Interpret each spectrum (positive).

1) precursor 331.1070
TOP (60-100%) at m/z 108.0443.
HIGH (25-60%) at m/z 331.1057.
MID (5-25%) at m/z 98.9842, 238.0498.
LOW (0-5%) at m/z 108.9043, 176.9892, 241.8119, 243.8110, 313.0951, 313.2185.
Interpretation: Ion C20H15N2O3+, likely [M+H]+ of C20H14N2O3; structure open. Eluted at 1.9 min.
Assigned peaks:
- 108.0443 = C6H6NO+
- 238.0498 = C14H8NO3+ (loss of C6H7N)
- 331.1057 = C20H15N2O3+ (precursor)

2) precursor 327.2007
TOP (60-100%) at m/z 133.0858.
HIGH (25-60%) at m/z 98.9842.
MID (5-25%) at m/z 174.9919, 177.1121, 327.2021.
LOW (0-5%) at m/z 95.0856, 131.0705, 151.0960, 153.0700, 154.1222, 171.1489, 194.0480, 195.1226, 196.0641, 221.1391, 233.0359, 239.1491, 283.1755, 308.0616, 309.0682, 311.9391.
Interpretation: C14H30O8, seen as [M+H]+; assigned to heptaethylene glycol, OCCOCCOCCOCCOCCOCCOCCO. Class: Organooxygen compounds. Eluted at 4.2 min.
Chance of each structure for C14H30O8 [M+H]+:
- heptaethylene glycol, OCCOCCOCCOCCOCCOCCOCCO: 92%
- not listed: 8%
Assigned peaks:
- 133.0858 = C6H13O3+ (loss of C8H18O5)
- 177.1121 = C8H17O4+ (loss of C6H14O4)
- 283.1755 = C12H27O7+ (loss of C2H4O)
- 327.2021 = C14H31O8+ (precursor)

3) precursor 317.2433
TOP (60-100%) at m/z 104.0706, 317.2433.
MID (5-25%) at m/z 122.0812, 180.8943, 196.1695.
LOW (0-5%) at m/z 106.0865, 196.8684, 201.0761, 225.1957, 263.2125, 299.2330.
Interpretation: Formula only (level 4): C16H32N2O4, [M+H]+. Eluted at 4.9 min.
Assigned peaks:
- 104.0706 = C4H10NO2+
- 122.0812 = C4H12NO3+ (loss of C12H21NO)
- 196.1695 = C12H22NO+ (loss of C4H11NO3)
- 317.2433 = C16H33N2O4+ (precursor)

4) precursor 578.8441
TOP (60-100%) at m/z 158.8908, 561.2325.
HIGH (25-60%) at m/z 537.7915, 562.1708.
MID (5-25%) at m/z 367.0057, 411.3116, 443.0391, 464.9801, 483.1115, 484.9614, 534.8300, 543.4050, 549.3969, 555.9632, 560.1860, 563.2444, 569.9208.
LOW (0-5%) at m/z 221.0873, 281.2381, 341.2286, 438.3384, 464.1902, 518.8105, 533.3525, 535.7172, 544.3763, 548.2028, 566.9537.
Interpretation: Not annotated. Eluted at 5.9 min.

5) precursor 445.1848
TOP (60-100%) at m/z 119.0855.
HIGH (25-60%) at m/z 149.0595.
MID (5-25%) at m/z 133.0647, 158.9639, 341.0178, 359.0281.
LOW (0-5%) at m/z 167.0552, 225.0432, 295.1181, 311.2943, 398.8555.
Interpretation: Ion C24H29O8+, likely [M+H]+ of C24H28O8; structure open. Eluted at 7.0 min.
Assigned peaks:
- 119.0855 = C9H11+
- 133.0647 = C9H9O+
- 149.0595 = C9H9O2+

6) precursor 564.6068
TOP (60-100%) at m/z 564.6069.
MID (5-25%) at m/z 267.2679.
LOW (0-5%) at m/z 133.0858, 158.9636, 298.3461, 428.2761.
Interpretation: Composition C38H78NO+; not identified further. Eluted at 7.6 min.
Assigned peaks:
- 267.2679 = C18H35O+
- 298.3461 = C20H44N+
- 564.6069 = C38H78NO+ (precursor)

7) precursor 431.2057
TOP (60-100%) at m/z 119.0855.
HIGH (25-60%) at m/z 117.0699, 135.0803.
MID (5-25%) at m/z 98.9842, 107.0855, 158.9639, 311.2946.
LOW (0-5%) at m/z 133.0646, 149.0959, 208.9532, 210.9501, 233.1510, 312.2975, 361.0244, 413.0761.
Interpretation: Composition C24H31O7+; not identified further. Eluted at 8.3 min.
Assigned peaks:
- 107.0855 = C8H11+
- 117.0699 = C9H9+
- 119.0855 = C9H11+
- 135.0803 = C9H11O+

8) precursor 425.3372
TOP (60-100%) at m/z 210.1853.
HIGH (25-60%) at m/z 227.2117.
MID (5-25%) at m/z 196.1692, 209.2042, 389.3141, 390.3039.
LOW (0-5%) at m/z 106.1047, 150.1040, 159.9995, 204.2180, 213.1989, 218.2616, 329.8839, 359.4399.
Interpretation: Composition C24H45N2O4+; not identified further. Eluted at 8.9 min.
Assigned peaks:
- 196.1692 = C12H22NO+
- 210.1853 = C13H24NO+
- 227.2117 = C13H27N2O+ (loss of C11H18O3)

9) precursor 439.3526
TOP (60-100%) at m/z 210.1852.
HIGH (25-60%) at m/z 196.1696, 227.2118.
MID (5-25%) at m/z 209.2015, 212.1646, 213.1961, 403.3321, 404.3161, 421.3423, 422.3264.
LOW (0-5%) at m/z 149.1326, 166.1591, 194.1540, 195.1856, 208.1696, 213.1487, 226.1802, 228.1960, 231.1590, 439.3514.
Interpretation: Composition C25H47N2O4+; not identified further. Eluted at 9.5 min.
Assigned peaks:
- 196.1696 = C12H22NO+
- 209.2015 = C13H25N2+
- 210.1852 = C13H24NO+
- 212.1646 = C12H22NO2+
- 213.1961 = C12H25N2O+
- 227.2118 = C13H27N2O+
- 403.3321 = C25H43N2O2+ (loss of 2 H2O)
- 404.3161 = C25H42NO3+ (loss of H2O + NH3)
- 421.3423 = C25H45N2O3+ (loss of H2O)
- 422.3264 = C25H44NO4+ (loss of NH3)
- 439.3514 = C25H47N2O4+ (precursor)

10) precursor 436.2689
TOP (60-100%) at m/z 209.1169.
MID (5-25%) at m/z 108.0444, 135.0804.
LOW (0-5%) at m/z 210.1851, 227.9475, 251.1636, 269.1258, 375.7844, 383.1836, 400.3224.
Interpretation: Ion C24H38NO6+, likely [M+NH4]+ of C24H34O6; structure open. Class: Benzene and substituted derivatives. Eluted at 9.6 min.
Chance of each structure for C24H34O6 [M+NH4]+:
- CC(C)OCC(O)COc1ccc(C(C)(C)c2ccc(OCC(O)CO)cc2)cc1: 49%
- not listed: 51%
Assigned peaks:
- 135.0804 = C9H11O+
- 209.1169 = C12H17O3+
- 210.1851 = C13H24NO+

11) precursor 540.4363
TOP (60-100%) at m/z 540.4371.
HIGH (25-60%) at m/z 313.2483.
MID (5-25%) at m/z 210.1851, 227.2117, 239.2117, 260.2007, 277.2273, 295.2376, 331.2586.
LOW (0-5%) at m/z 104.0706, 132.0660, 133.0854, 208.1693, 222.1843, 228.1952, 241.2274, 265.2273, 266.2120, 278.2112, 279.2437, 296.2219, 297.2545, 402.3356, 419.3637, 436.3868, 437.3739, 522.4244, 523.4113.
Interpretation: C30H58N3O5+ fits the precursor and fragments; [M+H]+ of C30H57N3O5. Structure not assigned. Eluted at 10.9 min.
Assigned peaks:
- 104.0706 = C4H10NO2+
- 210.1851 = C13H24NO+
- 227.2117 = C13H27N2O+
- 239.2117 = C14H27N2O+
- 241.2274 = C14H29N2O+
- 260.2007 = C17H26NO+
- 265.2273 = C16H29N2O+
- 277.2273 = C17H29N2O+
- 295.2376 = C17H31N2O2+
- 296.2219 = C17H30NO3+
- 313.2483 = C17H33N2O3+
- 331.2586 = C17H35N2O4+
- 540.4371 = C30H58N3O5+ (precursor)

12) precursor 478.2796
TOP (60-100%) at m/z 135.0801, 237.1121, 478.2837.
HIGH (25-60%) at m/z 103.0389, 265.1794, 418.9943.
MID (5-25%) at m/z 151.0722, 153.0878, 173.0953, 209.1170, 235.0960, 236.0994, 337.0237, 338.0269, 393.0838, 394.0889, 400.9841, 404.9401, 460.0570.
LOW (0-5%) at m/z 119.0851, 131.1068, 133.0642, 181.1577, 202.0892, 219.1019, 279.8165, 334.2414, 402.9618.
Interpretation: Ion C26H40NO7+, likely [M+NH4]+ of C26H36O7; structure open. Class: Benzene and substituted derivatives. Eluted at 11.6 min.
Chance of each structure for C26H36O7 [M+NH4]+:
- CCCCOCC(O)COc1ccc(C(C)(C)c2ccc(OCC(O)COC=O)cc2)cc1 (in silico): 16%
- CC(C)COCC(O)COc1ccc(C(C)(C)c2ccc(OCC(O)COC=O)cc2)cc1 (in silico): 5%
- not listed: 79%
Assigned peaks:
- 103.0389 = C4H7O3+
- 135.0801 = C9H11O+
- 173.0953 = C12H13O+
- 209.1170 = C12H17O3+
- 235.0960 = C13H15O4+
- 237.1121 = C13H17O4+
- 265.1794 = C16H25O3+
- 478.2837 = C26H40NO7+ (precursor)

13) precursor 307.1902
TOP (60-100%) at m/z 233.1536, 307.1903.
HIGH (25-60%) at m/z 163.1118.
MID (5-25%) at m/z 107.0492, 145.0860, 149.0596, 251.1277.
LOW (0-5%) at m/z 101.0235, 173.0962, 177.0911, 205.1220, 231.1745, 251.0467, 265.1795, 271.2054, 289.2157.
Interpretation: Composition C18H27O4+; not identified further. Eluted at 12.1 min.
Assigned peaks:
- 107.0492 = C7H7O+
- 145.0860 = C7H13O3+ (loss of C11H14O)
- 149.0596 = C9H9O2+ (loss of C9H18O2)
- 163.1118 = C11H15O+ (loss of C7H12O3)
- 177.0911 = C11H13O2+ (loss of C7H14O2)
- 233.1536 = C15H21O2+ (loss of C3H6O2)
- 251.1277 = C14H19O4+ (loss of C4H8)
- 307.1903 = C18H27O4+ (precursor)

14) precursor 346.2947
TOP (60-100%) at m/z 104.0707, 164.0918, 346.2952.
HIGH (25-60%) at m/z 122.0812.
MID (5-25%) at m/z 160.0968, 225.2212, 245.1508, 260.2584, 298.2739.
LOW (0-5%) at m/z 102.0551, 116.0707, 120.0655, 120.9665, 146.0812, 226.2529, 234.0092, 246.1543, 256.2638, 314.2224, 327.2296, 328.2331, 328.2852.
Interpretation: Composition C19H40NO4+; not identified further. Eluted at 13.2 min.
Assigned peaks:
- 104.0707 = C4H10NO2+
- 122.0812 = C4H12NO3+
- 160.0968 = C7H14NO3+ (loss of C12H26O)
- 164.0918 = C6H14NO4+ (loss of C13H26)
- 225.2212 = C15H29O+ (loss of C4H11NO3)
- 260.2584 = C15H34NO2+ (loss of C4H6O2)
- 298.2739 = C18H36NO2+ (loss of CH4O2)
- 346.2952 = C19H40NO4+ (precursor)

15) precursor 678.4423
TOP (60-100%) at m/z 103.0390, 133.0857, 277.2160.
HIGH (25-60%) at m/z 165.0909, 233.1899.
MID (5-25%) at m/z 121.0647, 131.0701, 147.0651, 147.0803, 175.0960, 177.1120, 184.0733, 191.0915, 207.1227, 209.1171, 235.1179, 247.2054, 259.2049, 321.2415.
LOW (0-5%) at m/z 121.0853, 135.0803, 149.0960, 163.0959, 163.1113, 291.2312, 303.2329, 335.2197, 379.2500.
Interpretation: Ion C34H64NO12+, likely [M+NH4]+ of C34H60O12; structure open. Eluted at 13.2 min.
Chance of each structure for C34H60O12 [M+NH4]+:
- CC(C)(C)CC(C)(C)c1ccc(OCCOCCOCCOCCOCCOCCOCCOCCOCCOCC(=O)O)cc1 (in silico): 14%
- CCCCCCCCc1ccc(OCCOCCOCCOCCOCCOCCOCCOCCOCCOCC(=O)O)cc1: 14%
- not listed: 72%
Assigned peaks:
- 103.0390 = C4H7O3+
- 121.0647 = C8H9O+
- 131.0701 = C6H11O3+
- 133.0857 = C6H13O3+
- 135.0803 = C9H11O+
- 147.0651 = C6H11O4+
- 147.0803 = C10H11O+
- 149.0960 = C10H13O+
- 163.0959 = C7H15O4+
- 163.1113 = C11H15O+
- 165.0909 = C10H13O2+
- 175.0960 = C8H15O4+
- 177.1120 = C8H17O4+
- 184.0733 = C9H12O4+•
- 191.0915 = C8H15O5+
- 207.1227 = C9H19O5+
- 209.1171 = C12H17O3+
- 233.1899 = C16H25O+
- 235.1179 = C10H19O6+
- 247.2054 = C17H27O+
- 259.2049 = C18H27O+
- 277.2160 = C18H29O2+
- 291.2312 = C19H31O2+
- 321.2415 = C20H33O3+

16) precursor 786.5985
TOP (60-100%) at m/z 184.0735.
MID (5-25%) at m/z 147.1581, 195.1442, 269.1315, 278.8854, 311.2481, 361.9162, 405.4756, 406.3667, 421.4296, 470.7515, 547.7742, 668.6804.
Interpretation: PC 36:2, C44H84NO8P, [M+H]+; phosphatidylcholine by its class-specific fragments. Eluted at 14.3 min.
Assigned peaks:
- 184.0735 = C5H15NO4P+
- 269.1315 = C21H17+
- 406.3667 = C26H48NO2+

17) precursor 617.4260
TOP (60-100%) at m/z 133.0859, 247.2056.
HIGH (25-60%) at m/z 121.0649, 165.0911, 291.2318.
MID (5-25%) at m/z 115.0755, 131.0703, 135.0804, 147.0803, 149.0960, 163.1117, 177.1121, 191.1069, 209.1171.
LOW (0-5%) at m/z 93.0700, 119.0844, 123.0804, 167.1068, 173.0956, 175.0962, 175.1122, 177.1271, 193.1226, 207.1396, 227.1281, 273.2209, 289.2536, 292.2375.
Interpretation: Level 3: C33H60O10 | [M+H]+ | Nonoxynol-9 or isomer | CCCCCCCCCc1ccc(OCCOCCOCCOCCOCCOCCOCCOCCOCCO)cc1. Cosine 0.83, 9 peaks. Eluted at 14.5 min.
Assigned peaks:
- 121.0649 = C8H9O+
- 133.0859 = C6H13O3+
- 147.0803 = C10H11O+
- 149.0960 = C10H13O+
- 165.0911 = C10H13O2+
- 177.1121 = C8H17O4+
- 247.2056 = C17H27O+
- 273.2209 = C19H29O+
- 291.2318 = C19H31O2+

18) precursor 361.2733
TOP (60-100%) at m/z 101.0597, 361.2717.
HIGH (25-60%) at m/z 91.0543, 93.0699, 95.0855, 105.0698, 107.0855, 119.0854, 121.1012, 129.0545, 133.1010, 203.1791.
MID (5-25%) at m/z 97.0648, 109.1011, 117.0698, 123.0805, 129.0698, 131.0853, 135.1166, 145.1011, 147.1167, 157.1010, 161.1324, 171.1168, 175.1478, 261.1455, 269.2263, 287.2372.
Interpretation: Composition C23H37O3+; not identified further. Eluted at 15.7 min.
Assigned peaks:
- 91.0543 = C7H7+
- 93.0699 = C7H9+
- 95.0855 = C7H11+
- 97.0648 = C6H9O+
- 101.0597 = C5H9O2+
- 105.0698 = C8H9+
- 107.0855 = C8H11+
- 109.1011 = C8H13+
- 117.0698 = C9H9+
- 119.0854 = C9H11+
- 121.1012 = C9H13+
- 123.0805 = C8H11O+
- 129.0545 = C6H9O3+
- 129.0698 = C10H9+
- 131.0853 = C10H11+
- 133.1010 = C10H13+
- 135.1166 = C10H15+
- 145.1011 = C11H13+
- 147.1167 = C11H15+
- 157.1010 = C12H13+
- 161.1324 = C12H17+
- 171.1168 = C13H15+ (loss of C10H22O3)
- 175.1478 = C13H19+ (loss of C10H18O3)
- 203.1791 = C15H23+ (loss of C8H14O3)
- 269.2263 = C20H29+ (loss of C3H8O3)
- 287.2372 = C20H31O+ (loss of C3H6O2)
- 361.2717 = C23H37O3+ (precursor)

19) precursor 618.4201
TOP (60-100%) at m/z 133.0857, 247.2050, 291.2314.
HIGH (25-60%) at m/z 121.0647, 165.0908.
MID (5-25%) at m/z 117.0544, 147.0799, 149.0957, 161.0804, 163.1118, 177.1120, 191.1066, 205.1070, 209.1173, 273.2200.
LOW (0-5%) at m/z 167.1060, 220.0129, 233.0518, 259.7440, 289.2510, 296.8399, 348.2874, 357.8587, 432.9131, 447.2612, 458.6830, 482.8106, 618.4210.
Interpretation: Ion C32H60NO10+, likely [M+NH4]+ of C32H56O10; structure open. Class: Benzene and substituted derivatives. Eluted at 15.8 min.
Chance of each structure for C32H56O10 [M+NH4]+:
- CCCCCCCCCc1ccc(OCCOCCOCCOCCOCCOCCOCCOCCC(=O)O)cc1: 48%
- CCCCCCCCCc1ccc(OCCOCCOCCOCCOCCOCCOCCOCC(=O)OC)cc1: 6%
- not listed: 46%
Assigned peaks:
- 117.0544 = C5H9O3+
- 121.0647 = C8H9O+
- 133.0857 = C6H13O3+
- 147.0799 = C10H11O+
- 149.0957 = C10H13O+
- 161.0804 = C7H13O4+
- 163.1118 = C11H15O+
- 165.0908 = C10H13O2+
- 177.1120 = C8H17O4+
- 191.1066 = C12H15O2+
- 205.1070 = C9H17O5+
- 209.1173 = C12H17O3+
- 247.2050 = C17H27O+
- 273.2200 = C19H29O+
- 291.2314 = C19H31O2+
- 618.4210 = C32H60NO10+ (precursor)

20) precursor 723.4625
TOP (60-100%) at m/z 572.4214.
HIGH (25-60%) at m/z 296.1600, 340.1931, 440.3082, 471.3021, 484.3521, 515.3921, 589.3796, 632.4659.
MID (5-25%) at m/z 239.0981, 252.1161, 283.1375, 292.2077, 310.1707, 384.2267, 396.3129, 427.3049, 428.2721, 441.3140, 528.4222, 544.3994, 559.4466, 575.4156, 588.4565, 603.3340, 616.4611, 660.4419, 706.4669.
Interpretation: Unknown. Eluted at 16.5 min.

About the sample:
Organism or sample type: Homo sapiens
Acquired on: LTQ Orbitrap Velos
Preparation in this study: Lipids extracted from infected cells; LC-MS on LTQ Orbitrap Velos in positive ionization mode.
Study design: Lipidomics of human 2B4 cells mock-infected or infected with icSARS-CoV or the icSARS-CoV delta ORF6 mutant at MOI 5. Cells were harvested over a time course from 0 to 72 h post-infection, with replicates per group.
Dose: MOI 5
Method: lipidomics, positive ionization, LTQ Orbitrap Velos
Strain: 2B4
Time: 12 h post-infection
Treatment: mock infection
Material: cells
Project: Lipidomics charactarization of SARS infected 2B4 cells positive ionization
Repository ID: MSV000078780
